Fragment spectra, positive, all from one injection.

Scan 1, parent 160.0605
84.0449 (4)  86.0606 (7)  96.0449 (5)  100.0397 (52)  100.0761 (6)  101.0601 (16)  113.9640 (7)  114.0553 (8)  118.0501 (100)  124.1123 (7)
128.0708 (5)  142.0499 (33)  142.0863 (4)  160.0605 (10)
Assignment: Composition C6H10NO4+; not identified further. Eluted at 51 s.
Fragment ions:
  84.0449 = C4H6NO+ (C2H4O3 lost)
  86.0606 = C4H8NO+ (C2H2O3 lost)
  96.0449 = C5H6NO+ (CH2O2 + H2O lost)
  100.0397 = C4H6NO2+ (C2H4O2 lost)
  101.0601 = C5H9O2+ (CHNO2 lost)
  114.0553 = C5H8NO2+ (CH2O2 lost)
  118.0501 = C4H8NO3+ (C2H2O lost)
  142.0499 = C6H8NO3+ (H2O lost)
  160.0605 = precursor

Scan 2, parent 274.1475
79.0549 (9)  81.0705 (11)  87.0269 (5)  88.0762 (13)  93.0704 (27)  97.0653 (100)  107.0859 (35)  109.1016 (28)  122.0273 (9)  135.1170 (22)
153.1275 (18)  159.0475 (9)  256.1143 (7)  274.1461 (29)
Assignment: C13H24NO3S+; most likely C13H23NO3S as [M+H]+. No structure assigned. Eluted at 54 s.
Fragment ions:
  79.0549 = C6H7+ (C7H17NO3S lost)
  81.0705 = C6H9+ (C7H15NO3S lost)
  87.0269 = C4H7S+ (C9H17NO3 lost)
  88.0762 = C4H10NO+ (C9H14O2S lost)
  93.0704 = C7H9+ (C6H15NO3S lost)
  97.0653 = C6H9O+ (C7H15NO2S lost)
  107.0859 = C8H11+ (C5H13NO3S lost)
  109.1016 = C8H13+ (C5H11NO3S lost)
  122.0273 = C3H8NO2S+ (C10H16O lost)
  135.1170 = C10H15+ (C3H9NO3S lost)
  153.1275 = C10H17O+ (C3H7NO2S lost)
  159.0475 = C7H11O2S+ (C6H13NO lost)
  274.1461 = precursor

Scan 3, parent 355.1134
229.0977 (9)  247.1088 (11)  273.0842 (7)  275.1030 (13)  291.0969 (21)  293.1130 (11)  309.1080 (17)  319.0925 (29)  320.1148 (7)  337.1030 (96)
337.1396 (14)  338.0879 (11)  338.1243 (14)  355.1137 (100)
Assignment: C15H19N2O8+; most likely C15H18N2O8 as [M+H]+. No structure assigned. Eluted at 57 s.
Fragment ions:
  229.0977 = C13H13N2O2+ (C2H6O6 lost)
  247.1088 = C13H15N2O3+ (C2H4O5 lost)
  275.1030 = C14H15N2O4+ (CH4O4 lost)
  309.1080 = C14H17N2O6+ (CH2O2 lost)
  319.0925 = C15H15N2O6+ (2 H2O lost)
  337.1030 = C15H17N2O7+ (H2O lost)
  338.0879 = C15H16NO8+ (NH3 lost)
  355.1137 = precursor

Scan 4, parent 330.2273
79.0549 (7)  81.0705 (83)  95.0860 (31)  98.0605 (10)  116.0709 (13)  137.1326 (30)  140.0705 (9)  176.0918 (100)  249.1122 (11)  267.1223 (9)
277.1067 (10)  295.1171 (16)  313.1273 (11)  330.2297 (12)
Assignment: C17H32NO5+; most likely C17H31NO5 as [M+H]+. No structure assigned. Eluted at 244 s.
Fragment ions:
  79.0549 = C6H7+
  81.0705 = C6H9+
  95.0860 = C7H11+
  98.0605 = C5H8NO+
  116.0709 = C5H10NO2+
  137.1326 = C10H17+ (C7H15NO5 lost)
  140.0705 = C7H10NO2+ (C10H22O3 lost)
  176.0918 = C7H14NO4+ (C10H18O lost)
  330.2297 = precursor
Possible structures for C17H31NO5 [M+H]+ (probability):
  CC(C)=CCCC(C)=CCNC1CC(O)(CO)C(O)C(O)C1O 0.10
  other 0.90

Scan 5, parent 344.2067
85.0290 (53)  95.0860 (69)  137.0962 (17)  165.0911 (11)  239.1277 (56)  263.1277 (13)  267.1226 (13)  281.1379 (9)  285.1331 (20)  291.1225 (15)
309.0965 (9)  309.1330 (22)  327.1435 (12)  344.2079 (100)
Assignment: acylcarnitine; CAR 10:2;O2; C17H29NO6; [M+H]+. Eluted at 280 s.
Fragment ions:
  85.0290 = C4H5O2+
  95.0860 = C7H11+
  137.0962 = C9H13O+
  165.0911 = C10H13O2+ (C7H17NO4 lost)
  239.1277 = C13H19O4+ (C4H11NO2 lost)
  263.1277 = C15H19O4+ (C2H11NO2 lost)
  267.1226 = C14H19O5+ (C3H11NO lost)
  285.1331 = C14H21O6+ (C3H9N lost)
  344.2079 = precursor

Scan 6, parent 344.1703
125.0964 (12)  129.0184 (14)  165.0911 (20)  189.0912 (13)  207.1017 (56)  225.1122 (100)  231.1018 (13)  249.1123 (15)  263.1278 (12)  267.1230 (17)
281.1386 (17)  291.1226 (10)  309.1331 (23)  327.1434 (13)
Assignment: C16H26NO7+; most likely C16H22O7 as [M+NH4]+. No structure assigned. Eluted at 353 s.
Fragment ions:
  125.0964 = C8H13O+
  129.0184 = C5H5O4+
  165.0911 = C10H13O2+ (C6H13NO5 lost)
  189.0912 = C12H13O2+ (C4H13NO5 lost)
  207.1017 = C12H15O3+ (C4H11NO4 lost)
  225.1122 = C12H17O4+ (C4H9NO3 lost)
  231.1018 = C14H15O3+ (C2H11NO4 lost)
  249.1123 = C14H17O4+ (C2H9NO3 lost)
  263.1278 = C15H19O4+ (CH7NO3 lost)
  267.1230 = C14H19O5+ (C2H7NO2 lost)
  281.1386 = C15H21O5+ (CH5NO2 lost)
  291.1226 = C16H19O5+ (2 H2O + NH3 lost)

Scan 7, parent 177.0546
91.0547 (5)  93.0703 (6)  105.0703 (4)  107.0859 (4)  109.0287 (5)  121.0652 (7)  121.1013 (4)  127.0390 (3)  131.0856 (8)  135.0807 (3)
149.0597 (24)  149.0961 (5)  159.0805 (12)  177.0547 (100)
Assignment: Composition C10H9O3+; not identified further. Eluted at 388 s.
Fragment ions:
  91.0547 = C7H7+ (C3H2O3 lost)
  93.0703 = C7H9+ (C3O3 lost)
  105.0703 = C8H9+ (C2O3 lost)
  109.0287 = C6H5O2+ (C4H4O lost)
  121.0652 = C8H9O+ (C2O2 lost)
  127.0390 = C6H7O3+ (C4H2 lost)
  149.0597 = C9H9O2+ (CO lost)
  177.0547 = precursor

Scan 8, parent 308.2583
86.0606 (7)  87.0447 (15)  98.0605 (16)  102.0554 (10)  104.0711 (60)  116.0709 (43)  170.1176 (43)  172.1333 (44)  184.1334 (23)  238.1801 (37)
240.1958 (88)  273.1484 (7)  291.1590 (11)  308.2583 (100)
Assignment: Composition C19H34NO2+; not identified further. Eluted at 421 s.
Fragment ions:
  86.0606 = C4H8NO+
  87.0447 = C4H7O2+
  98.0605 = C5H8NO+
  102.0554 = C4H8NO2+
  104.0711 = C4H10NO2+
  116.0709 = C5H10NO2+ (C14H24 lost)
  170.1176 = C9H16NO2+ (C10H18 lost)
  172.1333 = C9H18NO2+ (C10H16 lost)
  184.1334 = C10H18NO2+ (C9H16 lost)
  238.1801 = C14H24NO2+ (C5H10 lost)
  240.1958 = C14H26NO2+ (C5H8 lost)
  308.2583 = precursor

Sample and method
Source given for the study: environmental samples
Instrument: Q Exactive
Preparation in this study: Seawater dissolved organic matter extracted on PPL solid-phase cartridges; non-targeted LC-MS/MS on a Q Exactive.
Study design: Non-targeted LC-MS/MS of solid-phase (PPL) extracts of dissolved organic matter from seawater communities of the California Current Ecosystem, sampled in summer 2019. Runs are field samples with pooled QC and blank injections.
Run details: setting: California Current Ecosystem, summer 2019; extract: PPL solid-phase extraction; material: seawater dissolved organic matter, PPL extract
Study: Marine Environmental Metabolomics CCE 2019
